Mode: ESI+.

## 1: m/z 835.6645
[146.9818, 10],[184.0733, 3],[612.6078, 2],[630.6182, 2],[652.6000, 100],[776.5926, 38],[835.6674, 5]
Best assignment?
[M+Na]+ of SM 42:2;O2, C47H93N2O6P. Eluted at 23.7 min.
Peak formulas, by exact mass: 146.9818 C2H5NaO4P+; 776.5926 C44H84NNaO6P+ (C3H9N lost); 835.6674 precursor

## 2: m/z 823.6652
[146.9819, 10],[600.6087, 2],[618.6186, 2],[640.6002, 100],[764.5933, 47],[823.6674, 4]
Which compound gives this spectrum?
Ion C46H93N2NaO6P+, likely [M+Na]+ of C46H93N2O6P; structure open. Eluted at 23.6 min.
Peak formulas, by exact mass: 146.9819 C2H5NaO4P+; 764.5933 C43H84NNaO6P+ (C3H9N lost); 823.6674 precursor

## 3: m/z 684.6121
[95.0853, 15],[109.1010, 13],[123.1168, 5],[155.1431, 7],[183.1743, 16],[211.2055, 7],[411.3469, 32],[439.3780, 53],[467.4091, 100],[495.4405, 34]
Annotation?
[M+NH4]+ of TG 38:0, C41H78O6 (rule-based lipid annotation). Eluted at 25.2 min.
Peak formulas, by exact mass: 95.0853 C7H11+; 109.1010 C8H13+; 123.1168 C9H15+; 155.1431 C10H19O+; 183.1743 C12H23O+; 211.2055 C14H27O+; 411.3469 C25H47O4+; 439.3780 C27H51O4+; 467.4091 C29H55O4+; 495.4405 C31H59O4+ (C10H23NO2 lost)

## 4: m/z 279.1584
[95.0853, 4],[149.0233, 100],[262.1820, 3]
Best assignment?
Ion C16H23O4+, likely [M+H]+ of C16H22O4; structure open. Likely class: Benzene and substituted derivatives. Eluted at 25.4 min.
Chance of each structure for C16H22O4 [M+H]+: Dibutyl phthalate, CCCCOC(=O)c1ccccc1C(=O)OCCCC, p=30%; Diisobutyl phthalate, CC(C)COC(=O)c1ccccc1C(=O)OCC(C)C, p=7%; Octyl hydrogen phthalate, CCCCCCCCOC(=O)c1ccccc1C(=O)O, p=5%; other, p=58%
Peak formulas, by exact mass: 149.0233 C8H5O3+ (C8H18O lost)

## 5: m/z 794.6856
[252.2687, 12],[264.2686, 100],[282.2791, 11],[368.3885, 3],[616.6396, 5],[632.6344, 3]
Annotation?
Ion C48H92NO7+, likely [M+H-H2O]+ of C48H93NO8; structure open. Eluted at 24.4 min.
Peak formulas, by exact mass: 252.2687 C17H34N+; 264.2686 C18H34N+; 282.2791 C18H36NO+; 616.6396 C42H82NO+ (C6H10O6 lost)

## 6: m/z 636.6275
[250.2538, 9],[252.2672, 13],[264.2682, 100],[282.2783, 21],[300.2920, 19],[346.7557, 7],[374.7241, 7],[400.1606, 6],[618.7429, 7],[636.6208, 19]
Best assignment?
Cer 18:1;O2/23:0, C41H81NO3, [M+H]+; ceramide by its class-specific fragments. Eluted at 24.9 min.
Peak formulas, by exact mass: 250.2538 C17H32N+; 264.2682 C18H34N+; 282.2783 C18H36NO+

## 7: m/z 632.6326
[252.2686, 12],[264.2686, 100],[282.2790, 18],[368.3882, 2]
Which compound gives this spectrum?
Fragments are those of a ceramide. Mass fits Cer 18:1;O2/24:0, C42H83NO3, as [M+H-H2O]+. Eluted at 25.5 min.
Peak formulas, by exact mass: 252.2686 C17H34N+; 264.2686 C18H34N+; 282.2790 C18H36NO+

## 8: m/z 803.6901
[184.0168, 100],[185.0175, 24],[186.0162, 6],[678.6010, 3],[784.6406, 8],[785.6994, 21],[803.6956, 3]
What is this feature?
No confident match or formula. Eluted at 23.6 min.

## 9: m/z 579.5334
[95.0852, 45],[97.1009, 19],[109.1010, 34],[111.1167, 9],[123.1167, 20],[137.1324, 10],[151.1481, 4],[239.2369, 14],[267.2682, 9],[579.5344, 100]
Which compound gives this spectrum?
Ion formula C37H71O4+; adduct and structure open. Eluted at 24.2 min.
Peak formulas, by exact mass: 95.0852 C7H11+; 97.1009 C7H13+; 109.1010 C8H13+; 111.1167 C8H15+; 123.1167 C9H15+; 137.1324 C10H17+; 151.1481 C11H19+; 239.2369 C16H31O+; 267.2682 C18H35O+; 579.5344 precursor

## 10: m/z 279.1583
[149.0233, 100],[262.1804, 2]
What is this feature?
Ion C16H23O4+, likely [M+H]+ of C16H22O4; structure open. Eluted at 24.9 min.
Chance of each structure for C16H22O4 [M+H]+: Dibutyl phthalate, CCCCOC(=O)c1ccccc1C(=O)OCCCC, p=29%; Diisobutyl phthalate, CC(C)COC(=O)c1ccccc1C(=O)OCC(C)C, p=7%; Octyl hydrogen phthalate, CCCCCCCCOC(=O)c1ccccc1C(=O)O, p=5%; other, p=59%
Peak formulas, by exact mass: 149.0233 C8H5O3+ (C8H18O lost)

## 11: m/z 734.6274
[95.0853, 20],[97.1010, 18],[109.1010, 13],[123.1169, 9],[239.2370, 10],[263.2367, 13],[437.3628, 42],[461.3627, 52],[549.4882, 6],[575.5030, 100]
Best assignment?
Level 3: TG 42:3 | C45H80O6 | [M+NH4]+. Eluted at 25.1 min.
Peak formulas, by exact mass: 95.0853 C7H11+; 97.1010 C7H13+; 109.1010 C8H13+; 123.1169 C9H15+; 239.2370 C16H31O+; 263.2367 C18H31O+; 437.3628 C27H49O4+; 461.3627 C29H49O4+; 549.4882 C35H65O4+ (C10H19NO2 lost); 575.5030 C37H67O4+ (C8H17NO2 lost)

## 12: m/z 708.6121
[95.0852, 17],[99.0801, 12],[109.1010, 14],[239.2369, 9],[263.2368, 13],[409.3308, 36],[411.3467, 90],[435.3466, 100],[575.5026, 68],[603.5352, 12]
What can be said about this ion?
Lipid: TG 40:2 (C43H78O6, [M+NH4]+). Eluted at 24.8 min.
Peak formulas, by exact mass: 95.0852 C7H11+; 99.0801 C6H11O+; 109.1010 C8H13+; 239.2369 C16H31O+; 263.2368 C18H31O+; 409.3308 C25H45O4+; 411.3467 C25H47O4+; 435.3466 C27H47O4+; 575.5026 C37H67O4+ (C6H15NO2 lost); 603.5352 C39H71O4+ (C4H11NO2 lost)

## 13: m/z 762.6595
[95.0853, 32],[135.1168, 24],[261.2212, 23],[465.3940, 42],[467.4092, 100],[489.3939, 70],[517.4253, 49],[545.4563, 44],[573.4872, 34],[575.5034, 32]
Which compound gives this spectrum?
Level 3: TG 44:3 | C47H84O6 | [M+NH4]+. Eluted at 25.6 min.
Peak formulas, by exact mass: 95.0853 C7H11+; 135.1168 C10H15+; 261.2212 C18H29O+; 465.3940 C29H53O4+; 467.4092 C29H55O4+; 489.3939 C31H53O4+; 517.4253 C33H57O4+; 545.4563 C35H61O4+; 573.4872 C37H65O4+ (C10H23NO2 lost); 575.5034 C37H67O4+ (C10H21NO2 lost)

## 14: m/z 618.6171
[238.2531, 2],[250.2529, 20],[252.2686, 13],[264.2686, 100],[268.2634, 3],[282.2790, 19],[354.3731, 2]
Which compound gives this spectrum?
ceramide; Cer 18:1;O2/23:0; C41H81NO3; [M+H-H2O]+. Eluted at 25.0 min.
Peak formulas, by exact mass: 250.2529 C17H32N+; 252.2686 C17H34N+; 264.2686 C18H34N+; 282.2790 C18H36NO+

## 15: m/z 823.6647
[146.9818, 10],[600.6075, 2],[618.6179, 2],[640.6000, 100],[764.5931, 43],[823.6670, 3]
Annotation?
Ion C46H93N2NaO6P+, likely [M+Na]+ of C46H93N2O6P; structure open. Eluted at 24.0 min.
Peak formulas, by exact mass: 146.9818 C2H5NaO4P+; 764.5931 C43H84NNaO6P+ (C3H9N lost); 823.6670 precursor

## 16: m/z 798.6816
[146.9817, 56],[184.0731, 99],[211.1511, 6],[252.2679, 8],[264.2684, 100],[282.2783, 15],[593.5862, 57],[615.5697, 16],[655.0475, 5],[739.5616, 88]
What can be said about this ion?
Head-group and chain ions give hexosylceramide: HexCer 18:1;O2/23:0, C47H91NO8, [M+H]+. Eluted at 24.0 min.
Peak formulas, by exact mass: 252.2679 C17H34N+; 264.2684 C18H34N+; 282.2783 C18H36NO+; 593.5862 C39H77O3+

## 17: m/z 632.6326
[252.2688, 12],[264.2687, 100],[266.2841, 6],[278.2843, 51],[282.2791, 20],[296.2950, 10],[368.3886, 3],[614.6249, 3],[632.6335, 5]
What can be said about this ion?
Lipid: Cer 42:1;O2 (C42H83NO3, [M+H-H2O]+). Eluted at 25.1 min.
Peak formulas, by exact mass: 252.2688 C17H34N+; 264.2687 C18H34N+; 266.2841 C18H36N+; 278.2843 C19H36N+; 282.2791 C18H36NO+; 296.2950 C19H38NO+; 632.6335 precursor

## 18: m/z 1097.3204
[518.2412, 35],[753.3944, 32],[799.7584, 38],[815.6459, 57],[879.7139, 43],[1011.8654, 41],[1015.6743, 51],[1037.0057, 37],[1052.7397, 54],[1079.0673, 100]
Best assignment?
Unknown. Eluted at 25.1 min.

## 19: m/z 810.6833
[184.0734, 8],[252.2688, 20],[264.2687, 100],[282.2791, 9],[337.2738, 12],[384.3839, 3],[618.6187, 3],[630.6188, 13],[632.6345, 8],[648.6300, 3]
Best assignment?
Level 3: HexCer 18:1;O2/24:1 | C48H91NO8 | [M+H]+. Double-bond positions are not determined. Eluted at 24.2 min.
Peak formulas, by exact mass: 252.2688 C17H34N+; 264.2687 C18H34N+; 282.2791 C18H36NO+; 337.2738 C21H37O3+; 630.6188 C42H80NO2+ (C6H12O6 lost); 632.6345 C42H82NO2+ (C6H10O6 lost)

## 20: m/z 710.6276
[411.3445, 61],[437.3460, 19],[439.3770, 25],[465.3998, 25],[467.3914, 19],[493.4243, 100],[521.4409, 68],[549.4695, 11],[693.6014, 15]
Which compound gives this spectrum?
triacylglycerol; TG 40:1; C43H80O6; [M+NH4]+. Eluted at 25.3 min.
Peak formulas, by exact mass: 439.3770 C27H51O4+; 493.4243 C31H57O4+; 693.6014 C43H81O6+ (NH3 lost)

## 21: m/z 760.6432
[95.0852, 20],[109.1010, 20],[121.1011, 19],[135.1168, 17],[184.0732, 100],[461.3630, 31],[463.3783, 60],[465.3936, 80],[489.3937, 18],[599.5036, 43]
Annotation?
Lipid: TG 44:4 (C47H82O6, [M+NH4]+). Sum composition; the individual chains are not resolved. Eluted at 24.9 min.
Peak formulas, by exact mass: 95.0852 C7H11+; 109.1010 C8H13+; 121.1011 C9H13+; 135.1168 C10H15+; 461.3630 C29H49O4+; 463.3783 C29H51O4+; 465.3936 C29H53O4+; 489.3937 C31H53O4+; 599.5036 C39H67O4+ (C8H19NO2 lost)

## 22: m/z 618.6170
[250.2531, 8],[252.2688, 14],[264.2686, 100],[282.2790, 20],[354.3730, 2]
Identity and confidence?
Lipid: Cer 18:1;O2/23:0 (C41H81NO3, [M+H-H2O]+). Double-bond positions are not determined. Eluted at 24.9 min.
Peak formulas, by exact mass: 250.2531 C17H32N+; 252.2688 C17H34N+; 264.2686 C18H34N+; 282.2790 C18H36NO+

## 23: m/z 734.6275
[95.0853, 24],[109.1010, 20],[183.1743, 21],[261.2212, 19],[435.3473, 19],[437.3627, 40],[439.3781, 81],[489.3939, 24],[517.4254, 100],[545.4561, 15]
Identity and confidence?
triacylglycerol; TG 42:3; C45H80O6; [M+NH4]+. Eluted at 24.8 min.
Peak formulas, by exact mass: 95.0853 C7H11+; 109.1010 C8H13+; 183.1743 C12H23O+; 261.2212 C18H29O+; 435.3473 C27H47O4+; 437.3627 C27H49O4+; 439.3781 C27H51O4+; 489.3939 C31H53O4+; 517.4254 C33H57O4+; 545.4561 C35H61O4+ (C10H23NO2 lost)

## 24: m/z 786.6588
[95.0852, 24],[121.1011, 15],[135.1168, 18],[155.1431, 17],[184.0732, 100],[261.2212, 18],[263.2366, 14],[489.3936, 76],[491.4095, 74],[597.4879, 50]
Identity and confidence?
Lipid: TG 46:5 (C49H84O6, [M+NH4]+). Eluted at 25.0 min.
Peak formulas, by exact mass: 95.0852 C7H11+; 121.1011 C9H13+; 135.1168 C10H15+; 155.1431 C10H19O+; 261.2212 C18H29O+; 263.2366 C18H31O+; 489.3936 C31H53O4+; 491.4095 C31H55O4+; 597.4879 C39H65O4+ (C10H23NO2 lost)

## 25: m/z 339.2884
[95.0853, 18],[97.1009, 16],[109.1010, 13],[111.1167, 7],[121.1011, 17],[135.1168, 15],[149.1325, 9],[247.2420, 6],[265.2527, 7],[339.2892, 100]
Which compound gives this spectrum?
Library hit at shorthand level: MG 18:1 | C21H40O4 | [M+H-H2O]+. Eluted at 23.4 min.
Peak formulas, by exact mass: 95.0853 C7H11+; 97.1009 C7H13+; 109.1010 C8H13+; 111.1167 C8H15+; 121.1011 C9H13+; 135.1168 C10H15+; 149.1325 C11H17+ (C10H22O3 lost); 247.2420 C18H31+ (C3H8O3 lost); 265.2527 C18H33O+ (C3H6O2 lost); 339.2892 precursor

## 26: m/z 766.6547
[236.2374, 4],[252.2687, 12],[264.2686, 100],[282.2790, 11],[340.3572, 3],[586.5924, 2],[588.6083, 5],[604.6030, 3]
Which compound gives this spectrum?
Ion C46H88NO7+, likely [M+H-H2O]+ of C46H89NO8; structure open. Likely class: Sphingolipids. Eluted at 23.6 min.
Peak formulas, by exact mass: 252.2687 C17H34N+; 264.2686 C18H34N+; 282.2790 C18H36NO+; 588.6083 C40H78NO+ (C6H10O6 lost)

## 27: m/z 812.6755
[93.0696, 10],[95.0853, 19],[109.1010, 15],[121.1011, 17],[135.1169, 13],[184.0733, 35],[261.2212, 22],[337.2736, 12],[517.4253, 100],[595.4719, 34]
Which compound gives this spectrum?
triacylglycerol; TG 48:6; C51H86O6; [M+NH4]+. Eluted at 25.2 min.
Peak formulas, by exact mass: 93.0696 C7H9+; 95.0853 C7H11+; 109.1010 C8H13+; 121.1011 C9H13+; 135.1169 C10H15+; 261.2212 C18H29O+; 337.2736 C21H37O3+; 517.4253 C33H57O4+; 595.4719 C39H63O4+

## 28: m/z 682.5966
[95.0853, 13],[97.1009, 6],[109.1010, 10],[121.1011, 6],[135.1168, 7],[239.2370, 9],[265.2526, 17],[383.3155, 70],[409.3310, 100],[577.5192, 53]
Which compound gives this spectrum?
Level 3: TG 38:1 | C41H76O6 | [M+NH4]+. Eluted at 24.7 min.
Peak formulas, by exact mass: 95.0853 C7H11+; 97.1009 C7H13+; 109.1010 C8H13+; 121.1011 C9H13+; 135.1168 C10H15+; 239.2370 C16H31O+; 265.2526 C18H33O+; 383.3155 C23H43O4+; 409.3310 C25H45O4+; 577.5192 C37H69O4+ (C4H11NO2 lost)

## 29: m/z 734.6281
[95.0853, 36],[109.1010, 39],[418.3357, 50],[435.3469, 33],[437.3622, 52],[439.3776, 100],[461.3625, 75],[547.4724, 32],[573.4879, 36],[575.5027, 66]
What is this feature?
Level 3: TG 42:3 | C45H80O6 | [M+NH4]+. Eluted at 25.0 min.
Peak formulas, by exact mass: 95.0853 C7H11+; 109.1010 C8H13+; 435.3469 C27H47O4+; 437.3622 C27H49O4+; 439.3776 C27H51O4+; 461.3625 C29H49O4+; 547.4724 C35H63O4+ (C10H21NO2 lost); 573.4879 C37H65O4+ (C8H19NO2 lost); 575.5027 C37H67O4+ (C8H17NO2 lost)

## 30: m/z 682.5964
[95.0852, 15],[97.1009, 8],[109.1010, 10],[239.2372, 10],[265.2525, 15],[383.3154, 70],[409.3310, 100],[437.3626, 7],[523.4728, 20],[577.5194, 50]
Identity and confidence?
triacylglycerol; TG 38:1; C41H76O6; [M+NH4]+. Eluted at 24.9 min.
Peak formulas, by exact mass: 95.0852 C7H11+; 97.1009 C7H13+; 109.1010 C8H13+; 239.2372 C16H31O+; 265.2525 C18H33O+; 383.3154 C23H43O4+; 409.3310 C25H45O4+; 437.3626 C27H49O4+; 523.4728 C33H63O4+ (C8H17NO2 lost); 577.5194 C37H69O4+ (C4H11NO2 lost)

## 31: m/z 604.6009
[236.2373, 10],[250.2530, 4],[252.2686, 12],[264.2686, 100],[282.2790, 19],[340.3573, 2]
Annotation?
Cer 18:1;O2/22:0, C40H79NO3, [M+H-H2O]+; ceramide by its class-specific fragments. Eluted at 24.5 min.
Peak formulas, by exact mass: 236.2373 C16H30N+; 252.2686 C17H34N+; 264.2686 C18H34N+; 282.2790 C18H36NO+

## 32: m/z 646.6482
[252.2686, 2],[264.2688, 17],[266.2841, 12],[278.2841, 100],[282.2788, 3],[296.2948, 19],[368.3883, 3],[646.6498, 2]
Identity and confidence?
Ion formula C43H84NO2+; adduct and structure open. Eluted at 25.5 min.
Peak formulas, by exact mass: 264.2688 C18H34N+; 266.2841 C18H36N+; 278.2841 C19H36N+; 296.2948 C19H38NO+; 646.6498 precursor

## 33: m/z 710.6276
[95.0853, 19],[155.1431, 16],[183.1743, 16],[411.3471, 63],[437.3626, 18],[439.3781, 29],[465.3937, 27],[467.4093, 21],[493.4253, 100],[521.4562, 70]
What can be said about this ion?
Lipid: TG 40:1 (C43H80O6, [M+NH4]+). Eluted at 25.3 min.
Peak formulas, by exact mass: 95.0853 C7H11+; 155.1431 C10H19O+; 183.1743 C12H23O+; 411.3471 C25H47O4+; 437.3626 C27H49O4+; 439.3781 C27H51O4+; 465.3937 C29H53O4+; 467.4093 C29H55O4+; 493.4253 C31H57O4+; 521.4562 C33H61O4+ (C10H23NO2 lost)

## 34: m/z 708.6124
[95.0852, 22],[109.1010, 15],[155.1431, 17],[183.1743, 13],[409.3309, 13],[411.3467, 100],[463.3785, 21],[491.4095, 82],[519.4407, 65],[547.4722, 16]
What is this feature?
Level 3: TG 40:2 | C43H78O6 | [M+NH4]+. Eluted at 24.6 min.
Peak formulas, by exact mass: 95.0852 C7H11+; 109.1010 C8H13+; 155.1431 C10H19O+; 183.1743 C12H23O+; 409.3309 C25H45O4+; 411.3467 C25H47O4+; 463.3785 C29H51O4+; 491.4095 C31H55O4+; 519.4407 C33H59O4+ (C10H23NO2 lost); 547.4722 C35H63O4+ (C8H19NO2 lost)

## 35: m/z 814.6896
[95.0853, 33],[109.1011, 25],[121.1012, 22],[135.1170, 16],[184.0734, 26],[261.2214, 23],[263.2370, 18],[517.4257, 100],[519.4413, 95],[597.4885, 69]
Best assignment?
[M+NH4]+ of TG 48:5, C51H88O6 (rule-based lipid annotation). Only the total of carbons and double bonds is known. Eluted at 25.6 min.
Peak formulas, by exact mass: 95.0853 C7H11+; 109.1011 C8H13+; 121.1012 C9H13+; 135.1170 C10H15+; 261.2214 C18H29O+; 263.2370 C18H31O+; 517.4257 C33H57O4+; 519.4413 C33H59O4+; 597.4885 C39H65O4+

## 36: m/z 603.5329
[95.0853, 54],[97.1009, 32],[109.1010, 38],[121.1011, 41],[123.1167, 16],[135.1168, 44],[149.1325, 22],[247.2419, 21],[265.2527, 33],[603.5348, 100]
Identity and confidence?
Ion formula C39H71O4+; adduct and structure open. Likely class: Glycerolipids. Eluted at 23.4 min.
Peak formulas, by exact mass: 95.0853 C7H11+; 97.1009 C7H13+; 109.1010 C8H13+; 121.1011 C9H13+; 123.1167 C9H15+; 135.1168 C10H15+; 149.1325 C11H17+; 247.2419 C18H31+; 265.2527 C18H33O+; 603.5348 precursor

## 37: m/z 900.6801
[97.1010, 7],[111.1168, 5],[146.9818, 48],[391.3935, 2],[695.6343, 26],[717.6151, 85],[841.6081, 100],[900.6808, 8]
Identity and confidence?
Ion C52H96NNaO7P+, likely [M+Na]+ of C52H96NO7P; structure open. Eluted at 24.2 min.
Peak formulas, by exact mass: 97.1010 C7H13+; 111.1168 C8H15+; 146.9818 C2H5NaO4P+; 695.6343 C47H83O3+; 841.6081 C49H87NaO7P+ (C3H9N lost); 900.6808 precursor

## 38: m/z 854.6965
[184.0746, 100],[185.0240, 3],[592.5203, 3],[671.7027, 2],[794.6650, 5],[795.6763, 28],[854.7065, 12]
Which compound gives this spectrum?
[M+H]+ of PC O-42:3, C50H96NO7P (rule-based lipid annotation). Eluted at 24.2 min.
Peak formulas, by exact mass: 184.0746 C12H10NO+; 854.7065 precursor

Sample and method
Source: Homo sapiens
MS platform: LTQ Velos ETD
Method: LC-MS/MS lipidomics positive mode
Clinical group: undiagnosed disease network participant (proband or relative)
Material: blood plasma
Study: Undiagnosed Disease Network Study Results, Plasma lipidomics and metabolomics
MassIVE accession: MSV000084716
